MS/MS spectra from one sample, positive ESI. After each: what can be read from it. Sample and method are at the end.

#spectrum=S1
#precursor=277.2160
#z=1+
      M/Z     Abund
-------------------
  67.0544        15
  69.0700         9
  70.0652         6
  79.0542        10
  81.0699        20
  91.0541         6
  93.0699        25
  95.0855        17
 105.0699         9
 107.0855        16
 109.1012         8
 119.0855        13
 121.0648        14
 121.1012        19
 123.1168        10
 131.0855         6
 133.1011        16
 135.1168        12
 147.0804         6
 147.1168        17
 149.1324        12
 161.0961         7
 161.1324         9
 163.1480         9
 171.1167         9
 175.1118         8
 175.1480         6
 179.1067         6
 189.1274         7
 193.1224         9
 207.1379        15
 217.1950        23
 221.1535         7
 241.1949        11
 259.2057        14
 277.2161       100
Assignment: Level 4: C18H29O2+. Elutes at 323 s.
Assigned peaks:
- 67.0544 C5H7+
- 69.0700 C5H9+
- 79.0542 C6H7+
- 81.0699 C6H9+
- 91.0541 C7H7+
- 93.0699 C7H9+
- 95.0855 C7H11+
- 105.0699 C8H9+
- 107.0855 C8H11+
- 109.1012 C8H13+
- 119.0855 C9H11+
- 121.0648 C8H9O+
- 123.1168 C9H15+
- 131.0855 C10H11+
- 133.1011 C10H13+
- 135.1168 C10H15+
- 147.0804 C10H11O+
- 147.1168 C11H15+
- 149.1324 C11H17+
- 161.0961 C11H13O+
- 161.1324 C12H17+
- 163.1480 C12H19+
- 175.1118 C12H15O+
- 175.1480 C13H19+
- 179.1067 C11H15O2+
- 189.1274 C13H17O+
- 193.1224 C12H17O2+
- 207.1379 C13H19O2+
- 217.1950 C16H25+
- 221.1535 C14H21O2+
- 241.1949 C18H25+
- 259.2057 C18H27O+
- 277.2161 C18H29O2+ (precursor)

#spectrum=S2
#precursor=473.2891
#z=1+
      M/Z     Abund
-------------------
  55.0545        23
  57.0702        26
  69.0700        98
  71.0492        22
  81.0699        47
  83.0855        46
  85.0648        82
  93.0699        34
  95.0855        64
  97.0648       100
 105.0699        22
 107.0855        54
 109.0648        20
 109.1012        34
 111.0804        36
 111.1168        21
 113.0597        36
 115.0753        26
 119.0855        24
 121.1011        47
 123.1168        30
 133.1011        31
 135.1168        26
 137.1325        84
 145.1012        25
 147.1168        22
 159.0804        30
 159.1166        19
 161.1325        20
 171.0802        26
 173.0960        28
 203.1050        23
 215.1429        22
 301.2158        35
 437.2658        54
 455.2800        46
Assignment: Ion formula C28H41O6+; adduct and structure open. Elutes at 320 s.
Assigned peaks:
- 55.0545 C4H7+
- 57.0702 C4H9+
- 69.0700 C5H9+
- 71.0492 C4H7O+
- 81.0699 C6H9+
- 83.0855 C6H11+
- 85.0648 C5H9O+
- 93.0699 C7H9+
- 95.0855 C7H11+
- 97.0648 C6H9O+
- 105.0699 C8H9+
- 107.0855 C8H11+
- 109.0648 C7H9O+
- 109.1012 C8H13+
- 111.0804 C7H11O+
- 111.1168 C8H15+
- 113.0597 C6H9O2+
- 115.0753 C6H11O2+
- 119.0855 C9H11+
- 123.1168 C9H15+
- 133.1011 C10H13+
- 135.1168 C10H15+
- 137.1325 C10H17+
- 145.1012 C11H13+
- 147.1168 C11H15+
- 159.0804 C11H11O+
- 159.1166 C12H15+
- 161.1325 C12H17+
- 171.0802 C12H11O+
- 173.0960 C12H13O+
- 215.1429 C15H19O+
- 301.2158 C20H29O2+
- 455.2800 C28H39O5+

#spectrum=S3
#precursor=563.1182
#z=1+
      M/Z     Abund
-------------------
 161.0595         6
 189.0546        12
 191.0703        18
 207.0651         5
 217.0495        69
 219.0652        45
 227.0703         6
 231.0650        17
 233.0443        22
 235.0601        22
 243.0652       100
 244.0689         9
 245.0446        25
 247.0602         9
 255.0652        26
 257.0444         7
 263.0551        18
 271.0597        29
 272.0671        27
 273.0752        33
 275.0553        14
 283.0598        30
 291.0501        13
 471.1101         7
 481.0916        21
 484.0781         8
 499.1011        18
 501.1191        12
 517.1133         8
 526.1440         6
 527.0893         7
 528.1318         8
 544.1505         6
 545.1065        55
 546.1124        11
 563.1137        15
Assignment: Ion formula C29H23O12+; adduct and structure open. Elutes at 321 s.
Assigned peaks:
- 161.0595 C10H9O2+
- 189.0546 C11H9O3+
- 191.0703 C11H11O3+
- 207.0651 C11H11O4+
- 217.0495 C12H9O4+
- 219.0652 C12H11O4+
- 227.0703 C14H11O3+
- 231.0650 C13H11O4+
- 233.0443 C12H9O5+
- 235.0601 C12H11O5+
- 243.0652 C14H11O4+
- 245.0446 C13H9O5+
- 247.0602 C13H11O5+
- 255.0652 C15H11O4+
- 257.0444 C14H9O5+
- 263.0551 C13H11O6+
- 271.0597 C15H11O5+
- 272.0671 C15H12O5+•
- 273.0752 C15H13O5+
- 275.0553 C14H11O6+
- 283.0598 C16H11O5+
- 291.0501 C14H11O7+
- 481.0916 C28H17O8+
- 499.1011 C28H19O9+
- 501.1191 C28H21O9+
- 517.1133 C28H21O10+
- 545.1065 C29H21O11+
- 563.1137 C29H23O12+ (precursor)

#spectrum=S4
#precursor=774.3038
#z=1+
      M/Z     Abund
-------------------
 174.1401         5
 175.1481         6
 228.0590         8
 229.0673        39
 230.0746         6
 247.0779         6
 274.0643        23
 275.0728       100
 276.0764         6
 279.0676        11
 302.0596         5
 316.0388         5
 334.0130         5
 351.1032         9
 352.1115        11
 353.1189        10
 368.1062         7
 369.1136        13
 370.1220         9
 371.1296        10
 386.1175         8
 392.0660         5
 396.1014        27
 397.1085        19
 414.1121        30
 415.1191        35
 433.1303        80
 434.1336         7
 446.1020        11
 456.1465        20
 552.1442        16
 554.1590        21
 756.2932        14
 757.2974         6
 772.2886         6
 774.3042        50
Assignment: No annotation. Elutes at 319 s.

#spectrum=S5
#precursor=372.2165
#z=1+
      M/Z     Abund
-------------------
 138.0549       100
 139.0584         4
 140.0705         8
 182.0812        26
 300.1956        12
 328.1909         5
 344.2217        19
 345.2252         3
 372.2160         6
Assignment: Ion formula C22H30NO4+; adduct and structure open. Elutes at 323 s.
Assigned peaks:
- 138.0549 C7H8NO2+
- 140.0705 C7H10NO2+
- 182.0812 C9H12NO3+
- 300.1956 C19H26NO2+
- 328.1909 C20H26NO3+
- 344.2217 C21H30NO3+
- 372.2160 C22H30NO4+ (precursor)

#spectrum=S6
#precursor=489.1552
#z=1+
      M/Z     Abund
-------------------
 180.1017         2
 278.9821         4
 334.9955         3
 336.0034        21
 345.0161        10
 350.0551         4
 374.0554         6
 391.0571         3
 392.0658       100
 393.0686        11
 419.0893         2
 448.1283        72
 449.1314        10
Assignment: Not annotated. Elutes at 322 s.

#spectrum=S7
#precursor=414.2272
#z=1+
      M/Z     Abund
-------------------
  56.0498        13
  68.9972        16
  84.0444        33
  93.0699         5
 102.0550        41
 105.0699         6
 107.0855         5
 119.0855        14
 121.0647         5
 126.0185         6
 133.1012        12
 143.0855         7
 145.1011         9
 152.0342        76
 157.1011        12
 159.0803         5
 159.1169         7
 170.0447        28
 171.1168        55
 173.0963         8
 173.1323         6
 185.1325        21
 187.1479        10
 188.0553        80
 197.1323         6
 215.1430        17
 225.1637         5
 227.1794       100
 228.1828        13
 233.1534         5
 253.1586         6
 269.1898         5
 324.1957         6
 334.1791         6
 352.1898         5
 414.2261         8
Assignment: Ion formula C24H32NO5+; adduct and structure open. Elutes at 321 s.
Assigned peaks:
- 56.0498 C3H6N+
- 68.9972 C3HO2+
- 84.0444 C4H6NO+
- 93.0699 C7H9+
- 102.0550 C4H8NO2+
- 105.0699 C8H9+
- 107.0855 C8H11+
- 119.0855 C9H11+
- 121.0647 C8H9O+
- 126.0185 C5H4NO3+
- 133.1012 C10H13+
- 143.0855 C11H11+
- 145.1011 C11H13+
- 152.0342 C7H6NO3+
- 157.1011 C12H13+
- 159.0803 C11H11O+
- 159.1169 C12H15+
- 170.0447 C7H8NO4+
- 171.1168 C13H15+
- 173.0963 C12H13O+
- 173.1323 C13H17+
- 185.1325 C14H17+
- 187.1479 C14H19+
- 188.0553 C7H10NO5+
- 197.1323 C15H17+
- 215.1430 C15H19O+
- 225.1637 C17H21+
- 227.1794 C17H23+
- 233.1534 C15H21O2+
- 253.1586 C18H21O+
- 269.1898 C19H25O+
- 324.1957 C21H26NO2+
- 334.1791 C22H24NO2+
- 352.1898 C22H26NO3+
- 414.2261 C24H32NO5+ (precursor)

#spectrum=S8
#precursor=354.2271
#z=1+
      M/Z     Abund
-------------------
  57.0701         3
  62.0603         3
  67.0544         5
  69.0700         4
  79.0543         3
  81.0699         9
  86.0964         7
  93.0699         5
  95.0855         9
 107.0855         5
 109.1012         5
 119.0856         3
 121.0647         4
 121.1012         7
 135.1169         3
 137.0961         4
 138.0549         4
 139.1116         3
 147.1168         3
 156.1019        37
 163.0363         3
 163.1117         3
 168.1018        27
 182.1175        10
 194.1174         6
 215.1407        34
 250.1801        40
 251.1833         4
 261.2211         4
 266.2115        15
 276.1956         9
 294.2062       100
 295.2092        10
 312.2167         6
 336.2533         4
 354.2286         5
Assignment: C19H32NO5+; most likely C19H31NO5 as [M+H]+. No structure assigned. Elutes at 321 s.
Assigned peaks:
- 67.0544 C5H7+
- 69.0700 C5H9+
- 81.0699 C6H9+
- 86.0964 C5H12N+
- 93.0699 C7H9+
- 95.0855 C7H11+
- 107.0855 C8H11+
- 109.1012 C8H13+
- 121.0647 C8H9O+
- 156.1019 C8H14NO2+
- 168.1018 C9H14NO2+
- 182.1175 C10H16NO2+
- 194.1174 C11H16NO2+
- 250.1801 C15H24NO2+
- 261.2211 C18H29O+
- 266.2115 C16H28NO2+
- 276.1956 C17H26NO2+
- 294.2062 C17H28NO3+
- 312.2167 C17H30NO4+
- 354.2286 C19H32NO5+ (precursor)

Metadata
Species: Alternaria
MS platform: Q Exactive
Study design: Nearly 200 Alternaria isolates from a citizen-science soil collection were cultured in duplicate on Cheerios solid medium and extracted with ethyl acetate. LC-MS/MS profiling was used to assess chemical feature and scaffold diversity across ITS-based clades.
Extract: ethyl acetate
Method: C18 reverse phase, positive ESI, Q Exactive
Material: fungal culture extract
Time: 3 weeks
Dataset: Chemical and Genetic Fungal Diversity
MassIVE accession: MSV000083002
